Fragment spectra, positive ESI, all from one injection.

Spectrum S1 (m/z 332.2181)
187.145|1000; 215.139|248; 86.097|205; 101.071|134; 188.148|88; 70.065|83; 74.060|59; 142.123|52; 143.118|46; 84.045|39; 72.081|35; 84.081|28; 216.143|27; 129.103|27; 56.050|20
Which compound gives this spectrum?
Likely formula C15H29N3O5 ([M+H]+, ion C15H30N3O5+). Likely class: Carboxylic acids and derivatives. Retention 168 s.
Structure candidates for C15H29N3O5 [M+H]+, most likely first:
  Thr-Leu-Val, CC(C)CC(NC(=O)C(N)C(C)O)C(=O)NC(C(=O)O)C(C)C (16%)
  Thr-Ile-Val, CCC(C)C(NC(=O)C(N)C(C)O)C(=O)NC(C(=O)O)C(C)C (11%)
  none of these (73%)
Peak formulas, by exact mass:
  70.065: C4H8N+
  74.060: C3H8NO+
  86.097: C5H12N+
  101.071: C4H9N2O+
  142.123: C8H16NO+
  143.118: C7H15N2O+
  187.145: C9H19N2O2+
  215.139: C10H19N2O3+

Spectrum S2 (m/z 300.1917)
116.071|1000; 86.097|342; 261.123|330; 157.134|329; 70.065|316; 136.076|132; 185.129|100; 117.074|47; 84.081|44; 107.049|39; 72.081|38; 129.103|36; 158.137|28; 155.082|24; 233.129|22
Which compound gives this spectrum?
Likely formula C14H25N3O4 ([M+H]+, ion C14H26N3O4+). Likely class: Carboxylic acids and derivatives. Retention 169 s.
Peak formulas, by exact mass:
  70.065: C4H8N+
  84.081: C5H10N+
  86.097: C5H12N+
  116.071: C5H10NO2+
  136.076: C8H10NO+
  157.134: C8H17N2O+
  185.129: C9H17N2O2+

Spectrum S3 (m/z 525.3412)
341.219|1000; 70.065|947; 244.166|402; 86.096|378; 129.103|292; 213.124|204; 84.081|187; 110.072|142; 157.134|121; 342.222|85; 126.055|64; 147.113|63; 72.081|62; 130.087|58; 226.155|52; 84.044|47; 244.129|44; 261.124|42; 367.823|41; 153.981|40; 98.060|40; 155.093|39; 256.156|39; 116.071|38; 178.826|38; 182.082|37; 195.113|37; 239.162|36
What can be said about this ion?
Likely formula C25H44N6O6 ([M+H]+, ion C25H45N6O6+). Likely class: Polypeptides. Retention 169 s.
Structure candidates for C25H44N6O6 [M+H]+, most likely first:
  CCC(C)C(NC(=O)C(C)N)C(=O)N1CCCC1C(=O)N1CCCC1C(=O)NC(CCCCN)C(=O)O (in silico) (15%)
  CC(C)CC(NC(=O)C(C)N)C(=O)N1CCCC1C(=O)N1CCCC1C(=O)NC(CCCCN)C(=O)O (in silico) (9%)
  none of these (76%)
Peak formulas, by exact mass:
  70.065: C4H8N+
  72.081: C4H10N+
  84.044: C4H6NO+
  84.081: C5H10N+
  86.096: C5H12N+
  110.072: C5H8N3+
  126.055: C6H8NO2+
  129.103: C6H13N2O+
  130.087: C6H12NO2+
  147.113: C6H15N2O2+
  157.134: C8H17N2O+
  213.124: C10H17N2O3+
  226.155: C11H20N3O2+
  244.129: C10H18N3O4+
  244.166: C11H22N3O3+
  261.124: C14H17N2O3+
  341.219: C16H29N4O4+

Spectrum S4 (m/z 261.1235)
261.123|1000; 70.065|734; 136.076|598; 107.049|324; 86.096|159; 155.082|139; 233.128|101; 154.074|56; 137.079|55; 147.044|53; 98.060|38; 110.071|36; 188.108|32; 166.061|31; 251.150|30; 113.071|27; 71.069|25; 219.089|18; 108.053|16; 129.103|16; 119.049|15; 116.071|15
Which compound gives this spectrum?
Neutral formula C14H16N2O3 ([M+H]+); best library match cyclo(tyrosyl-prolyl), SMILES O=C1C(Cc2ccc(O)cc2)N=C(O)C2CCCN12. Belongs to Organic acids and derivatives > Carboxylic acids and derivatives. Possibly an in-source product of S2. Retention 171 s.
Peak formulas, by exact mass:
  70.065: C4H8N+ pyrrolinium (proline/pyrrolidine immonium)
  98.060: C5H8NO+
  107.049: C7H7O+ hydroxybenzyl
  113.071: C5H9N2O+
  119.049: C8H7O+
  136.076: C8H10NO+ tyrosine immonium
  147.044: C9H7O2+
  155.082: C7H11N2O2+ (*C1N=C(O)C2CCCN2C1=O)
  188.108: C12H14NO+
  233.128: C13H17N2O2+
  261.123: C14H17N2O3+ (precursor)

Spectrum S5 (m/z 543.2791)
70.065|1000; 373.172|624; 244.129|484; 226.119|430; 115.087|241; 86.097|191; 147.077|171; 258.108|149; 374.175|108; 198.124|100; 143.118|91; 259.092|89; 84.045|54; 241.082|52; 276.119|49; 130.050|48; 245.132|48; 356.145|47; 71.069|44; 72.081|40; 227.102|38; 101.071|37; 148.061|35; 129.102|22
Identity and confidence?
Likely formula C23H38N6O9 ([M+H]+, ion C23H39N6O9+). Retention 172 s.
Structure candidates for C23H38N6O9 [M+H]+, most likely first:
  CCC(C)C(NC(=O)CN)C(=O)N1CCCC1C(=O)NC(CCC(N)=O)C(=O)NC(CCC(=O)O)C(=O)O (in silico) (10%)
  CC(C)CC(NC(=O)CN)C(=O)N1CCCC1C(=O)NC(CCC(N)=O)C(=O)NC(CCC(=O)O)C(=O)O (in silico) (7%)
  none of these (83%)
Peak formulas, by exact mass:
  70.065: C4H8N+
  84.045: C4H6NO+
  86.097: C5H12N+
  115.087: C5H11N2O+
  130.050: C5H8NO3+
  143.118: C7H15N2O+
  147.077: C5H11N2O3+
  198.124: C9H16N3O2+
  226.119: C10H16N3O3+
  241.082: C10H13N2O5+
  244.129: C10H18N3O4+
  258.108: C10H16N3O5+
  259.092: C10H15N2O6+
  276.119: C10H18N3O6+
  356.145: C15H22N3O7+
  373.172: C15H25N4O7+

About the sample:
Source: Staphylococcus aureus
MS platform: Q Exactive
Preparation in this study: Culture supernatant sampled every 30 min; reverse-phase C18 LC-MS/MS on a Q Exactive, electrospray positive mode.
Time: 90 min
Strain: USA300
Medium: RPMI + 10% LB
Material: culture supernatant
Method: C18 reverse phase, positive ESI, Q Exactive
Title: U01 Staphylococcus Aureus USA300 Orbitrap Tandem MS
